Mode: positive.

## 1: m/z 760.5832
124.9991:2 125.0965:4 127.0405:1 171.1015:2 184.0728:100[C5H15NO4P+] 185.0771:6 186.0807:1 189.1117:14[C9H17O4+] 190.1153:2 279.1208:1 297.1330:3 315.1437:7 316.1492:1 393.3502:1 411.3604:37[C29H47O+] 412.3662:10 429.3715:45 430.3745:12 431.3784:2 760.5809:2[precursor]
Annotation?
PC 34:1, C42H82NO8P, [M+H]+; phosphatidylcholine by its class-specific fragments. RT 7.9 min.

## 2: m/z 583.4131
95.0856:17[C7H11+] 105.0694:56[C8H9+] 107.0876:22 109.1004:48[C8H13+] 119.0851:94[C9H11+] 121.1007:72[C9H13+] 131.0863:27[C10H11+] 133.1014:100 135.1153:28 139.1103:25 143.0860:24[C11H11+] 144.0910:29 145.1018:88[C11H13+] 147.0801:22 147.1182:28 155.0852:19[C12H11+] 157.1009:69[C12H13+] 158.1066:21 159.1178:24 171.1172:48[C13H15+] 173.1305:39 174.1353:23 175.1483:70[C13H19+] 183.1174:19[C14H15+] 185.1349:23 187.1479:34[C14H19+] 193.0992:17 195.1151:16 197.1310:48 198.1423:20 201.1609:31 209.1314:43[C16H17+] 211.1496:31 213.1636:20 223.1456:24 233.1512:17
Identity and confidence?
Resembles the [M+H]+ spectrum of Antheraxanthin (CC(C=CC=C(C)C=CC1=C(C)CC(O)CC1(C)C)=CC=CC=C(C)C=CC=C(C)C=CC12OC1(C)CC(O)CC2(C)C, m/z 585.4302); the precursor differs by -H2. 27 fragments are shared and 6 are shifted. Ion C40H55O3+, neutral C40H54O3. Suggests two fewer hydrogens (one more ring or double bond). Treat the relationship as a lead only. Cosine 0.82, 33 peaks. RT 7.9 min.

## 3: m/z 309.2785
95.0860:57[C7H11+] 97.0633:14 97.1019:19[C7H13+] 107.0865:19 109.0625:26 109.1012:100[C8H13+] 119.0875:17 123.0823:15 123.1163:61[C9H15+] 124.0886:13 127.0756:18[C7H11O2+] 133.1540:8 135.1180:12 137.0981:11 137.1315:17[C10H17+] 138.1353:10 147.1163:19[C11H15+] 149.1307:15 151.1113:11[C10H15O+] 151.1467:10 161.1142:10 161.1294:14 165.1240:10 170.1953:9 179.1406:10 181.1639:9 184.1672:8 185.1329:9 189.1638:11 193.1959:11[C14H25+] 197.1486:9 207.2110:11[C15H27+] 222.2038:11 235.1994:10 263.2683:11 309.2803:14[precursor]
Annotation?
The ion is C20H37O2+. Estimated probability 0.99. RT 8.0 min.

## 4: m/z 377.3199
108.0894:6 121.1047:4 123.1135:7 128.0620:3 131.0877:4 135.1156:6 136.1199:5 142.0754:4 149.1281:10 157.1003:100[C12H13+] 158.1047:16 159.1160:42[C12H15+] 160.1221:8 163.1477:4 171.1144:4 173.1284:4 183.1193:6 185.1307:9 195.1160:12[C15H15+] 196.1247:4 197.1363:7 199.1502:4 209.1337:7 211.1485:4[C16H19+] 213.1670:6 223.1473:10[C17H19+] 225.1592:3 230.0928:4 237.1664:5 238.1778:4 249.1638:4[C19H21+] 251.1780:6[C19H23+] 252.1904:7 253.1921:10 375.3025:6 377.3187:52[precursor]
Identity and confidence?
The ion is C28H41+. This ion alone may not settle the call. Estimated probability 0.98. RT 8.1 min.

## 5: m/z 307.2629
95.0855:100[C7H11+] 105.0735:12 109.0648:13[C7H9O+] 109.1008:63[C8H13+] 110.1086:14 117.0689:11[C9H9+] 119.0825:16 120.0911:11 121.1010:53[C9H13+] 123.1161:45[C9H15+] 131.0870:22 132.0859:12 133.1023:28 135.1158:34[C10H15+] 137.1331:12[C10H17+] 145.1005:22[C11H13+] 147.1152:34 149.1333:15[C11H17+] 151.1517:12 159.1176:25[C12H15+] 161.1306:39 163.1174:11 163.1485:23[C12H19+] 173.1310:42 175.1530:14 177.1661:16 187.1451:22 188.1515:13 191.1444:16 201.1575:11 219.1706:11 219.2074:11 243.2085:19 261.2178:15 262.2267:10 305.2697:11
Best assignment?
The ion is C20H35O2+. Estimated probability 1.00. RT 8.2 min.

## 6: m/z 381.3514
95.0862:32[C7H11+] 105.0703:43[C8H9+] 107.0873:32 109.1013:25[C8H13+] 111.1175:10[C8H15+] 117.0704:9[C9H9+] 119.0847:18[C9H11+] 121.1023:19 123.1181:19 131.0850:38[C10H11+] 133.1012:47 135.1169:15[C10H15+] 143.0853:18[C11H11+] 145.1006:98[C11H13+] 146.1051:14 147.1171:76[C11H15+] 149.1330:13[C11H17+] 157.1015:33[C12H13+] 158.1063:9 159.1160:100[C12H15+] 160.1199:20 161.1316:25[C12H17+] 173.1340:29 175.1484:23[C13H19+] 177.1633:12[C13H21+] 185.1288:24 188.1512:8 199.1470:26[C15H19+] 201.1616:15 213.1643:31[C16H21+] 215.1787:12[C16H23+] 227.1772:14 255.2089:16 256.2195:8 261.2616:7 381.3539:45[precursor]
Annotation?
The ion is C28H45+. Estimated probability 0.97. RT 8.2 min.

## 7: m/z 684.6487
109.1016:4 156.0659:9[C7H10NO3+] 181.1265:6 202.0700:14 223.0654:5 225.0437:4 252.2684:9[C17H34N+] 264.2680:32[C18H34N+] 265.2496:20 268.1902:17[C15H26NO3+] 270.2796:8[C17H36NO+] 282.2794:100[C18H36NO+] 283.2831:18 286.2028:6 295.1249:4 296.1815:6 299.0610:7 300.2888:46[C18H38NO2+] 301.1815:10 301.2935:7 314.1967:19 317.1087:5 318.3042:6 319.3109:3 327.0959:4 355.0686:7 384.3876:6 398.3246:4 426.3240:11 427.3304:4 648.6243:15 649.6318:7 666.6375:28[C42H84NO4+ (loss of H2O)] 667.6436:24 668.6537:4 684.6387:3
What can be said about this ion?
The ion is C42H86NO5+. Estimated probability 1.00. RT 9.3 min.

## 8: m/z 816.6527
95.0786:5 119.0842:6 238.0694:7 245.2259:16[C18H29+] 251.2248:6 262.2526:48[C18H32N+] 263.2432:9 266.1366:8 280.2634:79[C18H34NO+] 284.1470:6 298.2753:35[C18H36NO2+] 299.2779:7 316.2837:11[C18H38NO3+] 350.1937:20 356.3493:15 368.2064:12[C19H30NO6+] 369.2195:7[C27H29O+] 396.2730:7[C22H38NO5+] 397.2720:8[C26H37O3+] 424.2701:14[C23H38NO6+] 425.2736:7 442.2733:8 480.3387:14 481.3362:7[C24H49O9+] 554.4042:5 555.4188:7 600.5755:11 601.5797:6 618.5856:20 619.5862:7 636.5952:100[C40H78NO4+] 637.5953:54 638.5942:10 639.5928:5[C40H79O5+] 654.5964:30[C44H78O3+•] 655.6074:14
Identity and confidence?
Likely formula C46H89NO10 ([M+H]+, ion C46H90NO10+). Estimated probability 0.95. RT 9.8 min.

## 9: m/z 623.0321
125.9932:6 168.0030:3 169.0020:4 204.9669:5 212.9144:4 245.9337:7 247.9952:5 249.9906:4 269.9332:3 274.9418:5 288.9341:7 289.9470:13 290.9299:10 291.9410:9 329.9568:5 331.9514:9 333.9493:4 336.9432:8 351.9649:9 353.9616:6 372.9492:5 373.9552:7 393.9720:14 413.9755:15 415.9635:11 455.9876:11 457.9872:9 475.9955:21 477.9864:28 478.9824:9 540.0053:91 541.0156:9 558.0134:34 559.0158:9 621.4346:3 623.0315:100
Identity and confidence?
Not annotated. RT 10.6 min.

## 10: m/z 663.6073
95.0841:14 107.0854:12[C8H11+] 109.1006:20[C8H13+] 119.0841:15 121.1012:24[C9H13+] 123.1171:12[C9H15+] 133.0994:18 135.1163:17[C10H15+] 137.1320:10[C10H17+] 147.1170:21[C11H15+] 149.1320:18[C11H17+] 161.1346:13 163.1517:10 173.1320:12[C13H17+] 175.1447:20 177.1626:11[C13H21+] 187.1449:10 189.1634:86[C14H21+] 190.1658:13 191.1786:100[C14H23+] 192.1830:17 201.1620:23 203.1787:42[C15H23+] 204.1834:10 205.1955:19[C15H25+] 215.1824:25 217.1937:24 218.1960:15 229.1941:20[C17H25+] 231.2106:9[C17H27+] 243.2111:14[C18H27+] 245.2262:25[C18H29+] 271.2419:16[C20H31+] 297.2532:10 407.3667:52[C30H47+] 408.3672:16
Identity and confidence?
The ion is C46H79O2+. Estimated probability 0.92. RT 12.2 min.

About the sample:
Organism: Atta texana
MS platform: maXis
Study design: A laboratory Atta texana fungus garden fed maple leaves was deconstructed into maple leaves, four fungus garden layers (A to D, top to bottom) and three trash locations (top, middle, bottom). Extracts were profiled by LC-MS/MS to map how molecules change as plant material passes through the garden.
Sample metadata: setting: fungus garden layer A; extract: dichloromethane-methanol (2:1); method: C18 reversed phase LC, maXis Q-TOF, ESI positive; material: fungus garden
Dataset: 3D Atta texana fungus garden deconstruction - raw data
